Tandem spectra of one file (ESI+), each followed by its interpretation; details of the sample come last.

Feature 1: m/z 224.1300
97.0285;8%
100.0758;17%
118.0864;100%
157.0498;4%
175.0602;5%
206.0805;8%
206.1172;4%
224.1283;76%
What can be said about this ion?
The ion is C12H18NO3+. Elutes at 63 s.
Peak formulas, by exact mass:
- 97.0285 = C5H5O2+ (loss of C7H13NO)
- 100.0758 = C5H10NO+ (loss of C7H8O2)
- 118.0864 = C5H12NO2+ (loss of C7H6O)
- 206.1172 = C12H16NO2+ (loss of H2O)
- 224.1283 = C12H18NO3+ precursor

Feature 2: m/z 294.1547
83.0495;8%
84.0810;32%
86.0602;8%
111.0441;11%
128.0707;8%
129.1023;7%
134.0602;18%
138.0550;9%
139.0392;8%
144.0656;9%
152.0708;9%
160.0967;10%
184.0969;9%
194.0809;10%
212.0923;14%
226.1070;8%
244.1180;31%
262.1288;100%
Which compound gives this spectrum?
Ion C12H24NO7+, likely [M+H]+ of C12H23NO7; structure open. Likely class: Organooxygen compounds. Elutes at 67 s.
Peak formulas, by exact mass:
- 83.0495 = C5H7O+
- 84.0810 = C5H10N+
- 86.0602 = C4H8NO+
- 111.0441 = C6H7O2+ (loss of C6H17NO5)
- 128.0707 = C6H10NO2+ (loss of C6H14O5)
- 134.0602 = C8H8NO+ (loss of C4H16O6)
- 138.0550 = C7H8NO2+ (loss of C5H16O5)
- 139.0392 = C7H7O3+ (loss of C5H17NO4)
- 144.0656 = C6H10NO3+ (loss of C6H14O4)
- 152.0708 = C8H10NO2+ (loss of C4H14O5)
- 160.0967 = C7H14NO3+ (loss of C5H10O4)
- 184.0969 = C9H14NO3+ (loss of C3H10O4)
- 194.0809 = C10H12NO3+ (loss of C2H12O4)
- 212.0923 = C10H14NO4+ (loss of C2H10O3)
- 226.1070 = C11H16NO4+ (loss of CH8O3)
- 244.1180 = C11H18NO5+ (loss of CH6O2)
- 262.1288 = C11H20NO6+ (loss of CH4O)

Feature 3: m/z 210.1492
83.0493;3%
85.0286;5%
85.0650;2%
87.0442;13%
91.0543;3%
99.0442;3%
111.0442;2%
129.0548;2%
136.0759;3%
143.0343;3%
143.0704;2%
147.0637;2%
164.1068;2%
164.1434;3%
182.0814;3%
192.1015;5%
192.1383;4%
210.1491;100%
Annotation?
The ion is C12H20NO2+. Elutes at 79 s.
Peak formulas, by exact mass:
- 83.0493 = C5H7O+ (loss of C7H13NO)
- 85.0286 = C4H5O2+ (loss of C8H15N)
- 85.0650 = C5H9O+ (loss of C7H11NO)
- 87.0442 = C4H7O2+ (loss of C8H13N)
- 91.0543 = C7H7+ (loss of C5H13NO2)
- 99.0442 = C5H7O2+ (loss of C7H13N)
- 111.0442 = C6H7O2+ (loss of C6H13N)
- 136.0759 = C8H10NO+ (loss of C4H10O)
- 164.1068 = C10H14NO+ (loss of C2H6O)
- 164.1434 = C11H18N+ (loss of CH2O2)
- 192.1383 = C12H18NO+ (loss of H2O)
- 210.1491 = C12H20NO2+ precursor

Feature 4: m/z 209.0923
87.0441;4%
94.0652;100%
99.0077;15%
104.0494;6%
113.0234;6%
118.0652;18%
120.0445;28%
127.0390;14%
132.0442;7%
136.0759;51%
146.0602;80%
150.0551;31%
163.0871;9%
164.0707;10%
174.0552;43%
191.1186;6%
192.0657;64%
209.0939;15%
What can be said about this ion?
Neutral formula C10H12N2O3 ([M+H]+); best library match Kynurenine, SMILES Nc1ccccc1C(=O)CC(N)C(=O)O. Isomers are not excluded. (Organic oxygen compounds / Organooxygen compounds). Elutes at 84 s.
Peak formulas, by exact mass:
- 94.0652 = C6H8N+ (*c1ccccc1N)
- 99.0077 = C4H3O3+ (loss of C6H10N2)
- 104.0494 = C7H6N+ (loss of C3H7NO3)
- 118.0652 = C8H8N+ (loss of C2H5NO3)
- 120.0445 = C7H6NO+ (*C(=O)c1ccccc1N)
- 132.0442 = C8H6NO+ (loss of C2H7NO2)
- 136.0759 = C8H10NO+ (*CC(=O)c1ccccc1N)
- 146.0602 = C9H8NO+ (loss of CH5NO2)
- 150.0551 = C8H8NO2+ (loss of C2H5NO)
- 163.0871 = C9H11N2O+ (loss of CH2O2)
- 164.0707 = C9H10NO2+ (loss of CH3NO)
- 174.0552 = C10H8NO2+ (loss of H2O + NH3)
- 192.0657 = C10H10NO3+ (loss of NH3)
- 209.0939 = C10H13N2O3+ precursor

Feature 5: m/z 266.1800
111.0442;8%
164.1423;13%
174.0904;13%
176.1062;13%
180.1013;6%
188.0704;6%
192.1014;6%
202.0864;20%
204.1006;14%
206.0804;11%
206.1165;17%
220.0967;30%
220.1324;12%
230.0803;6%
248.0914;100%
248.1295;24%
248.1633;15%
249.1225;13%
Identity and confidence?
No annotation. Elutes at 93 s.

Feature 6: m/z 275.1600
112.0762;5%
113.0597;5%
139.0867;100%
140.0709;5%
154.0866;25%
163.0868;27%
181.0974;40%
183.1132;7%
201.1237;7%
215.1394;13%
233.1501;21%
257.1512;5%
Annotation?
The ion is C12H23N2O5+. Elutes at 112 s.
Peak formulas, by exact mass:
- 112.0762 = C6H10NO+ (loss of C6H13NO4)
- 113.0597 = C6H9O2+ (loss of C6H14N2O3)
- 139.0867 = C7H11N2O+ (loss of C5H12O4)
- 140.0709 = C7H10NO2+ (loss of C5H13NO3)
- 154.0866 = C8H12NO2+ (loss of C4H11NO3)
- 163.0868 = C9H11N2O+ (loss of C3H12O4)
- 181.0974 = C9H13N2O2+ (loss of C3H10O3)
- 183.1132 = C9H15N2O2+ (loss of C3H8O3)
- 201.1237 = C9H17N2O3+ (loss of C3H6O2)
- 215.1394 = C10H19N2O3+ (loss of C2H4O2)
- 233.1501 = C10H21N2O4+ (loss of C2H2O)

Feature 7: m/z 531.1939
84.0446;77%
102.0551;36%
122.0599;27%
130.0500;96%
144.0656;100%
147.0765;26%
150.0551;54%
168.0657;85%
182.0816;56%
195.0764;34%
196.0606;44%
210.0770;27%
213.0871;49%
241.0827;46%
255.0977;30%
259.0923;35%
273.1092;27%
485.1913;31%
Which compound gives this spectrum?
Ion C21H31N4O12+, likely [M+H]+ of C21H30N4O12; structure open. Likely class: Carboxylic acids and derivatives. Elutes at 113 s.
Peak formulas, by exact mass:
- 84.0446 = C4H6NO+
- 102.0551 = C4H8NO2+
- 122.0599 = C7H8NO+
- 130.0500 = C5H8NO3+
- 144.0656 = C6H10NO3+
- 147.0765 = C5H11N2O3+
- 150.0551 = C8H8NO2+
- 168.0657 = C8H10NO3+
- 182.0816 = C9H12NO3+
- 195.0764 = C9H11N2O3+
- 196.0606 = C9H10NO4+
- 210.0770 = C10H12NO4+
- 213.0871 = C9H13N2O4+
- 241.0827 = C10H13N2O5+
- 255.0977 = C11H15N2O5+
- 259.0923 = C10H15N2O6+
- 273.1092 = C11H17N2O6+

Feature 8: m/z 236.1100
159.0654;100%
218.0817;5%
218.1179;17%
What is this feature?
No confident match or formula. Elutes at 117 s.

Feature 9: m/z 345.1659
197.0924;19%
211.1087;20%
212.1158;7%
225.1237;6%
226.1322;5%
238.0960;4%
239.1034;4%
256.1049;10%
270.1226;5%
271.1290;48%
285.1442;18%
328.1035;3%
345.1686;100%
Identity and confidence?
Unassigned. Elutes at 118 s.

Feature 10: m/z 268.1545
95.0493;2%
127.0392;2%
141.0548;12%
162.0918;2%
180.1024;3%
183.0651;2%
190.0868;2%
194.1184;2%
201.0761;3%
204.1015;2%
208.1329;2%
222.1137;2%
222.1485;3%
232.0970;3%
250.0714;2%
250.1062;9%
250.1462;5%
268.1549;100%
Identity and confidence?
The ion is C14H22NO4+. Elutes at 127 s.
Peak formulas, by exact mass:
- 95.0493 = C6H7O+ (loss of C8H15NO3)
- 127.0392 = C6H7O3+ (loss of C8H15NO)
- 141.0548 = C7H9O3+ (loss of C7H13NO)
- 162.0918 = C10H12NO+ (loss of C4H10O3)
- 180.1024 = C10H14NO2+ (loss of C4H8O2)
- 183.0651 = C9H11O4+ (loss of C5H11N)
- 190.0868 = C11H12NO2+ (loss of C3H10O2)
- 194.1184 = C11H16NO2+ (loss of C3H6O2)
- 204.1015 = C12H14NO2+ (loss of C2H8O2)
- 208.1329 = C12H18NO2+ (loss of C2H4O2)
- 222.1485 = C13H20NO2+ (loss of CH2O2)
- 268.1549 = C14H22NO4+ precursor

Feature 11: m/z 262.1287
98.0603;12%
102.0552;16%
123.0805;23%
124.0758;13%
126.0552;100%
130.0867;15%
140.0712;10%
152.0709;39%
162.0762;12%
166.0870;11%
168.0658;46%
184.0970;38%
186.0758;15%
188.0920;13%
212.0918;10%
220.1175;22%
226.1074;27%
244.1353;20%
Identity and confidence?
The ion is C11H20NO6+. Elutes at 127 s.
Peak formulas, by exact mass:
- 98.0603 = C5H8NO+ (loss of C6H12O5)
- 102.0552 = C4H8NO2+ (loss of C7H12O4)
- 123.0805 = C8H11O+ (loss of C3H9NO5)
- 124.0758 = C7H10NO+ (loss of C4H10O5)
- 126.0552 = C6H8NO2+ (loss of C5H12O4)
- 130.0867 = C6H12NO2+ (loss of C5H8O4)
- 140.0712 = C7H10NO2+ (loss of C4H10O4)
- 152.0709 = C8H10NO2+ (loss of C3H10O4)
- 162.0762 = C6H12NO4+ (loss of C5H8O2)
- 166.0870 = C9H12NO2+ (loss of C2H8O4)
- 168.0658 = C8H10NO3+ (loss of C3H10O3)
- 184.0970 = C9H14NO3+ (loss of C2H6O3)
- 186.0758 = C8H12NO4+ (loss of C3H8O2)
- 188.0920 = C8H14NO4+ (loss of C3H6O2)
- 212.0918 = C10H14NO4+ (loss of CH6O2)
- 220.1175 = C9H18NO5+ (loss of C2H2O)
- 226.1074 = C11H16NO4+ (loss of 2 H2O)

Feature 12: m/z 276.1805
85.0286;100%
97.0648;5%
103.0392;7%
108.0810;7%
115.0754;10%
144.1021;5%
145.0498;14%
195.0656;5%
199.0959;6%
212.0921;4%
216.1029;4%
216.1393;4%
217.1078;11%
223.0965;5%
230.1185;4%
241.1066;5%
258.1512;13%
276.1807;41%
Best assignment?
[M+H]+ of CAR 6:0;O, C13H25NO5 (rule-based lipid annotation). Elutes at 160 s.
Peak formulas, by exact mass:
- 85.0286 = C4H5O2+ (loss of C9H21NO3)
- 97.0648 = C6H9O+ (loss of C7H17NO4)
- 103.0392 = C4H7O3+ (loss of C9H19NO2)
- 108.0810 = C7H10N+ (loss of C6H16O5)
- 115.0754 = C6H11O2+ (loss of C7H15NO3)
- 144.1021 = C7H14NO2+ (loss of C6H12O3)
- 145.0498 = C6H9O4+ (loss of C7H17NO)
- 199.0959 = C10H15O4+ (loss of C3H11NO)
- 217.1078 = C10H17O5+ (loss of C3H9N)
- 276.1807 = C13H26NO5+ precursor

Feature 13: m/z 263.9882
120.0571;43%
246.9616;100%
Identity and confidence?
Not annotated. Elutes at 168 s.

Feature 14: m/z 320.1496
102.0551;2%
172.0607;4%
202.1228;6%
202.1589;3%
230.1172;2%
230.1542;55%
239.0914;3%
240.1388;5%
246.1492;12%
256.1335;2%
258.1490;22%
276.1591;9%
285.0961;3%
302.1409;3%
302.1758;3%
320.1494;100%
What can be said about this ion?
Ion C17H22NO5+, likely [M+H]+ of C17H21NO5; structure open. Elutes at 169 s.
Peak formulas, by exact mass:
- 102.0551 = C4H8NO2+
- 172.0607 = C7H10NO4+ (loss of C10H12O)
- 202.1228 = C13H16NO+ (loss of C4H6O4)
- 202.1589 = C14H20N+ (loss of C3H2O5)
- 230.1172 = C14H16NO2+ (loss of C3H6O3)
- 230.1542 = C15H20NO+ (loss of C2H2O4)
- 239.0914 = C12H15O5+ (loss of C5H7N)
- 240.1388 = C16H18NO+ (loss of CH4O4)
- 246.1492 = C15H20NO2+ (loss of C2H2O3)
- 256.1335 = C16H18NO2+ (loss of CH2O2 + H2O)
- 258.1490 = C16H20NO2+ (loss of CH2O3)
- 276.1591 = C16H22NO3+ (loss of CO2)
- 320.1494 = C17H22NO5+ precursor

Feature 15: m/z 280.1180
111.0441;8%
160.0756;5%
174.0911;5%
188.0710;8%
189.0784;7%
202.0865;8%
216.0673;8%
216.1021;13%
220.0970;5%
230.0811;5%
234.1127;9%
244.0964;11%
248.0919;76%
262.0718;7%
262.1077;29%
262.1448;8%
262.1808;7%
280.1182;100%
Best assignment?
The ion is C14H18NO5+. Elutes at 175 s.
Peak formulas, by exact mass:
- 111.0441 = C6H7O2+ (loss of C8H11NO3)
- 160.0756 = C10H10NO+ (loss of C4H8O4)
- 174.0911 = C11H12NO+ (loss of C3H6O4)
- 188.0710 = C11H10NO2+ (loss of C3H8O3)
- 202.0865 = C12H12NO2+ (loss of C2H6O3)
- 216.1021 = C13H14NO2+ (loss of CH2O2 + H2O)
- 220.0970 = C12H14NO3+ (loss of C2H4O2)
- 230.0811 = C13H12NO3+ (loss of CH6O2)
- 234.1127 = C13H16NO3+ (loss of CH2O2)
- 244.0964 = C14H14NO3+ (loss of 2 H2O)
- 248.0919 = C13H14NO4+ (loss of CH4O)
- 262.1077 = C14H16NO4+ (loss of H2O)
- 280.1182 = C14H18NO5+ precursor

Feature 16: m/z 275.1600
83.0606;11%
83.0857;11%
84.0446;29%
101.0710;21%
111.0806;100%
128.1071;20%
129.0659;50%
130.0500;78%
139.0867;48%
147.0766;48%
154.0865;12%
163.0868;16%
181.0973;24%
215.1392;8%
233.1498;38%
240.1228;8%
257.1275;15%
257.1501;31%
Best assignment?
Ion C12H23N2O5+, likely [M+H]+ of C12H22N2O5; structure open. Likely class: Carboxylic acids and derivatives. Elutes at 175 s.
Peak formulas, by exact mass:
- 83.0606 = C4H7N2+ (loss of C8H16O5)
- 83.0857 = C6H11+ (loss of C6H12N2O5)
- 84.0446 = C4H6NO+ (loss of C8H17NO4)
- 101.0710 = C4H9N2O+ (loss of C8H14O4)
- 111.0806 = C7H11O+ (loss of C5H12N2O4)
- 128.1071 = C7H14NO+ (loss of C5H9NO4)
- 129.0659 = C5H9N2O2+ (loss of C7H14O3)
- 130.0500 = C5H8NO3+ (loss of C7H15NO2)
- 139.0867 = C7H11N2O+ (loss of C5H12O4)
- 147.0766 = C5H11N2O3+ (loss of C7H12O2)
- 154.0865 = C8H12NO2+ (loss of C4H11NO3)
- 163.0868 = C9H11N2O+ (loss of C3H12O4)
- 181.0973 = C9H13N2O2+ (loss of C3H10O3)
- 215.1392 = C10H19N2O3+ (loss of C2H4O2)
- 233.1498 = C10H21N2O4+ (loss of C2H2O)
- 240.1228 = C12H18NO4+ (loss of H2O + NH3)
- 257.1501 = C12H21N2O4+ (loss of H2O)
Possible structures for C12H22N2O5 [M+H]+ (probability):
- N(2)-(3-hydroxy-3-methylhexanoyl)-glutamine, CCCC(C)(O)CC(=O)NC(CCC(N)=O)C(=O)O: 0.30
- 5-amino-2-(3-hydroxyheptanoylamino)-5-oxopentanoic acid, CCCCC(O)CC(=O)NC(CCC(N)=O)C(=O)O (in silico): 0.03
- not listed: 0.67

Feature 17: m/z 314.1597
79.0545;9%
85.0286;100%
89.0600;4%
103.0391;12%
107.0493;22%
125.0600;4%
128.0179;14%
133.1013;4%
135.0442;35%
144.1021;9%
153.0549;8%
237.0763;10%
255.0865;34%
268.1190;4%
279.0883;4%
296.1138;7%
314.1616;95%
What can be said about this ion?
The ion is C15H24NO6+. Likely class: Fatty Acyls. Elutes at 180 s.
Peak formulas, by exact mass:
- 79.0545 = C6H7+
- 85.0286 = C4H5O2+
- 89.0600 = C4H9O2+
- 103.0391 = C4H7O3+
- 107.0493 = C7H7O+
- 125.0600 = C7H9O2+ (loss of C8H15NO4)
- 133.1013 = C10H13+ (loss of C5H11NO6)
- 135.0442 = C8H7O2+ (loss of C7H17NO4)
- 144.1021 = C7H14NO2+ (loss of C8H10O4)
- 153.0549 = C8H9O3+ (loss of C7H15NO3)
- 237.0763 = C12H13O5+ (loss of C3H11NO)
- 255.0865 = C12H15O6+ (loss of C3H9N)
- 268.1190 = C13H18NO5+ (loss of C2H6O)
- 314.1616 = C15H24NO6+ precursor

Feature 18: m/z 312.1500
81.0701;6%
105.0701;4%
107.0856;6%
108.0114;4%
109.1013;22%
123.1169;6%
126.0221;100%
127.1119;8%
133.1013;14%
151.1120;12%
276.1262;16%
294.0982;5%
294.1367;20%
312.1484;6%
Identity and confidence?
Best formula C18H18FN3O as [M+H]+; not identified further. Elutes at 181 s.
Peak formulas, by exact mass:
- 81.0701 = C6H9+
- 105.0701 = C8H9+
- 107.0856 = C8H11+
- 109.1013 = C8H13+
- 123.1169 = C9H15+ (loss of C9H4FN3O)
- 127.1119 = C8H15O+ (loss of C10H4FN3)
- 133.1013 = C10H13+ (loss of C8H6FN3O)
- 151.1120 = C10H15O+ (loss of C8H4FN3)
- 276.1262 = C18H16N2O+•
- 312.1484 = C18H19FN3O+ precursor

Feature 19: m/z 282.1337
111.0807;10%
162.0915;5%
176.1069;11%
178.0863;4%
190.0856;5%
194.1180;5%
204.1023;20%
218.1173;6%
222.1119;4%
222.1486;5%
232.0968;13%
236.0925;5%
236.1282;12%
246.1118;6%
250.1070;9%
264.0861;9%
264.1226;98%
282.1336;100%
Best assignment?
The ion is C14H20NO5+. Elutes at 182 s.
Peak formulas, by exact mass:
- 111.0807 = C7H11O+ (loss of C7H9NO4)
- 162.0915 = C10H12NO+ (loss of C4H8O4)
- 176.1069 = C11H14NO+ (loss of C3H6O4)
- 178.0863 = C10H12NO2+ (loss of C4H8O3)
- 190.0856 = C11H12NO2+ (loss of C3H8O3)
- 194.1180 = C11H16NO2+ (loss of C3H4O3)
- 204.1023 = C12H14NO2+ (loss of C2H6O3)
- 218.1173 = C13H16NO2+ (loss of CH2O2 + H2O)
- 222.1119 = C12H16NO3+ (loss of C2H4O2)
- 232.0968 = C13H14NO3+ (loss of CH6O2)
- 236.0925 = C12H14NO4+ (loss of C2H6O)
- 236.1282 = C13H18NO3+ (loss of CH2O2)
- 246.1118 = C14H16NO3+ (loss of 2 H2O)
- 250.1070 = C13H16NO4+ (loss of CH4O)
- 264.1226 = C14H18NO4+ (loss of H2O)
- 282.1336 = C14H20NO5+ precursor

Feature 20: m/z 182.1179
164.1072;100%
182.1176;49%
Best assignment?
Ion C10H16NO2+, likely [M+H]+ of C10H15NO2; structure open. Elutes at 186 s.
Peak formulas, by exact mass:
- 164.1072 = C10H14NO+ (loss of H2O)
- 182.1176 = C10H16NO2+ precursor

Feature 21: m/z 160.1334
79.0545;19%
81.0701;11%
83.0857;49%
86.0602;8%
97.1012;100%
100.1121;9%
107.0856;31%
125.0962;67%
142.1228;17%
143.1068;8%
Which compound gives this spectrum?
The ion is C8H18NO2+. Elutes at 188 s.
Peak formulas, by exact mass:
- 79.0545 = C6H7+ (loss of C2H11NO2)
- 81.0701 = C6H9+ (loss of C2H9NO2)
- 83.0857 = C6H11+ (loss of C2H7NO2)
- 86.0602 = C4H8NO+ (loss of C4H10O)
- 97.1012 = C7H13+ (loss of CH5NO2)
- 100.1121 = C6H14N+ (loss of C2H4O2)
- 107.0856 = C8H11+ (loss of 2 H2O + NH3)
- 125.0962 = C8H13O+ (loss of H2O + NH3)
- 142.1228 = C8H16NO+ (loss of H2O)
- 143.1068 = C8H15O2+ (loss of NH3)

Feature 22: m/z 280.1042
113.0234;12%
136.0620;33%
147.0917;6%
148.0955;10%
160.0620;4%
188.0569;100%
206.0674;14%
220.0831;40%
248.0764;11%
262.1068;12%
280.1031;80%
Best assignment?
Ion C11H14N5O4+, likely [M+H]+ of C11H13N5O4; structure open. Likely class: Carboxylic acids and derivatives. Elutes at 191 s.
Peak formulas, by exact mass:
- 113.0234 = C5H5O3+ (loss of C6H9N5O)
- 136.0620 = C5H6N5+ (loss of C6H8O4)
- 147.0917 = C9H11N2+ (loss of C2H3N3O4)
- 160.0620 = C7H6N5+ (loss of C4H8O4)
- 188.0569 = C8H6N5O+ (loss of C3H8O3)
- 206.0674 = C8H8N5O2+ (loss of C3H6O2)
- 220.0831 = C9H10N5O2+ (loss of C2H4O2)
- 280.1031 = C11H14N5O4+ precursor
Possible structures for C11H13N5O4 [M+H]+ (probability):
- COC(=O)CC(Nc1ncnc2nc[nH]c12)C(=O)OC (in silico): 0.17
- not listed: 0.83

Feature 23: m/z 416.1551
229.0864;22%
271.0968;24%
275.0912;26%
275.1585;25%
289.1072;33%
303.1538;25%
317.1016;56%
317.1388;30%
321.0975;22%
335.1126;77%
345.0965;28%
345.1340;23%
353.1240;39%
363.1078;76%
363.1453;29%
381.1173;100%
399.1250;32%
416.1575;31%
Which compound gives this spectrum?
Ion C18H26NO10+, likely [M+NH4]+ of C18H22O10; structure open. Elutes at 193 s.
Peak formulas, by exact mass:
- 271.0968 = C16H15O4+ (loss of C2H11NO6)
- 275.0912 = C15H15O5+ (loss of C3H11NO5)
- 289.1072 = C16H17O5+ (loss of C2H9NO5)
- 317.1016 = C17H17O6+ (loss of CH9NO4)
- 321.0975 = C16H17O7+ (loss of C2H9NO3)
- 335.1126 = C17H19O7+ (loss of CH7NO3)
- 345.0965 = C18H17O7+ (loss of H9NO3)
- 353.1240 = C17H21O8+ (loss of CH5NO2)
- 363.1078 = C18H19O8+ (loss of 2 H2O + NH3)
- 381.1173 = C18H21O9+ (loss of H2O + NH3)
- 416.1575 = C18H26NO10+ precursor

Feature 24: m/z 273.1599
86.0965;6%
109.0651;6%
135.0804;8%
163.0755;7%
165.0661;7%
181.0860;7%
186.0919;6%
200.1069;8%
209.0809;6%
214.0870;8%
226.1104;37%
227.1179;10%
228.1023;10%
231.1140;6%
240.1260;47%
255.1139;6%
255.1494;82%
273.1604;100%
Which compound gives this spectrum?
Tentative composition C16H21N2O2+. Elutes at 195 s.
Peak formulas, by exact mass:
- 86.0965 = C5H12N+ (loss of C11H9NO2)
- 109.0651 = C7H9O+ (loss of C9H12N2O)
- 135.0804 = C9H11O+ (loss of C7H10N2O)
- 163.0755 = C10H11O2+ (loss of C6H10N2)
- 165.0661 = C8H9N2O2+ (loss of C8H12)
- 186.0919 = C12H12NO+ (loss of C4H9NO)
- 200.1069 = C13H14NO+ (loss of C3H7NO)
- 214.0870 = C13H12NO2+ (loss of C3H9N)
- 226.1104 = C14H14N2O+•
- 227.1179 = C14H15N2O+ (loss of C2H6O)
- 228.1023 = C14H14NO2+ (loss of C2H7N)
- 240.1260 = C15H16N2O+•
- 255.1494 = C16H19N2O+ (loss of H2O)
- 273.1604 = C16H21N2O2+ precursor

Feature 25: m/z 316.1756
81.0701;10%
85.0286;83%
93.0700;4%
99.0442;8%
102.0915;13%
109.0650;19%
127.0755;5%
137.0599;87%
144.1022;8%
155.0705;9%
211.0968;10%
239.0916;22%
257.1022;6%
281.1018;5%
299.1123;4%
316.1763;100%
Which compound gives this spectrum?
Lipid: CAR 8:2;O2 (C15H25NO6, [M+H]+). Elutes at 196 s.
Peak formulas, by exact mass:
- 81.0701 = C6H9+
- 85.0286 = C4H5O2+
- 93.0700 = C7H9+
- 99.0442 = C5H7O2+
- 102.0915 = C5H12NO+
- 109.0650 = C7H9O+
- 127.0755 = C7H11O2+ (loss of C8H15NO4)
- 137.0599 = C8H9O2+ (loss of C7H17NO4)
- 144.1022 = C7H14NO2+ (loss of C8H12O4)
- 155.0705 = C8H11O3+ (loss of C7H15NO3)
- 211.0968 = C11H15O4+ (loss of C4H11NO2)
- 239.0916 = C12H15O5+ (loss of C3H11NO)
- 257.1022 = C12H17O6+ (loss of C3H9N)
- 316.1763 = C15H26NO6+ precursor

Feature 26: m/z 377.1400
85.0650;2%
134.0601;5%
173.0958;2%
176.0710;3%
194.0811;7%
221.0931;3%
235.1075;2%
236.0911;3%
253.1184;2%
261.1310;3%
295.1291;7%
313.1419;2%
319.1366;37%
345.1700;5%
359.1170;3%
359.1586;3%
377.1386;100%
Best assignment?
Not annotated. Elutes at 206 s.

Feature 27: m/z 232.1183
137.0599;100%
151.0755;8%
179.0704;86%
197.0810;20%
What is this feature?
The ion is C10H18NO5+. Elutes at 207 s.
Peak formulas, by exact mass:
- 137.0599 = C8H9O2+ (loss of C2H9NO3)
- 151.0755 = C9H11O2+ (loss of CH7NO3)
- 179.0704 = C10H11O3+ (loss of 2 H2O + NH3)
- 197.0810 = C10H13O4+ (loss of H2O + NH3)

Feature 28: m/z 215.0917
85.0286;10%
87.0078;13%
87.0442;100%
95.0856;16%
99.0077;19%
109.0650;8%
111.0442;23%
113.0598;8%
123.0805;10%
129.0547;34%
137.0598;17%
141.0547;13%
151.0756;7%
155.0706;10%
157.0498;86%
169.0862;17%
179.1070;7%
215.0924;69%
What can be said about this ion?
Ion C10H15O5+, likely [M+H]+ of C10H14O5; structure open. Elutes at 209 s.
Peak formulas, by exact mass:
- 85.0286 = C4H5O2+ (loss of C6H10O3)
- 87.0078 = C3H3O3+ (loss of C7H12O2)
- 87.0442 = C4H7O2+ (loss of C6H8O3)
- 95.0856 = C7H11+ (loss of C3H4O5)
- 99.0077 = C4H3O3+ (loss of C6H12O2)
- 109.0650 = C7H9O+ (loss of C3H6O4)
- 111.0442 = C6H7O2+ (loss of C4H8O3)
- 113.0598 = C6H9O2+ (loss of C4H6O3)
- 123.0805 = C8H11O+ (loss of C2H4O4)
- 129.0547 = C6H9O3+ (loss of C4H6O2)
- 137.0598 = C8H9O2+ (loss of C2H6O3)
- 141.0547 = C7H9O3+ (loss of C3H6O2)
- 151.0756 = C9H11O2+ (loss of CH2O2 + H2O)
- 155.0706 = C8H11O3+ (loss of C2H4O2)
- 157.0498 = C7H9O4+ (loss of C3H6O)
- 169.0862 = C9H13O3+ (loss of CH2O2)
- 215.0924 = C10H15O5+ precursor

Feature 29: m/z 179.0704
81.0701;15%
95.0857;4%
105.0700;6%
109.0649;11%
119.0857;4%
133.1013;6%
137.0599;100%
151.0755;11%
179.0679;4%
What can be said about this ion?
The ion is C10H11O3+. Co-elutes with scan 27, which gives this ion as a fragment: possibly formed in the source. Elutes at 209 s.
Peak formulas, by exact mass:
- 81.0701 = C6H9+ (loss of C4H2O3)
- 95.0857 = C7H11+ (loss of C3O3)
- 105.0700 = C8H9+ (loss of C2H2O3)
- 109.0649 = C7H9O+ (loss of C3H2O2)
- 137.0599 = C8H9O2+ (loss of C2H2O)
- 151.0755 = C9H11O2+ (loss of CO)

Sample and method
Source given for the study: environmental samples
MS platform: Q Exactive
Study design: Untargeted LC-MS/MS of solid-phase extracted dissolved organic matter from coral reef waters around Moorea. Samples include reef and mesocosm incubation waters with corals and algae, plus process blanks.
Setting: coral reef, Moorea
Extract: solid-phase extraction (PPL)
Material: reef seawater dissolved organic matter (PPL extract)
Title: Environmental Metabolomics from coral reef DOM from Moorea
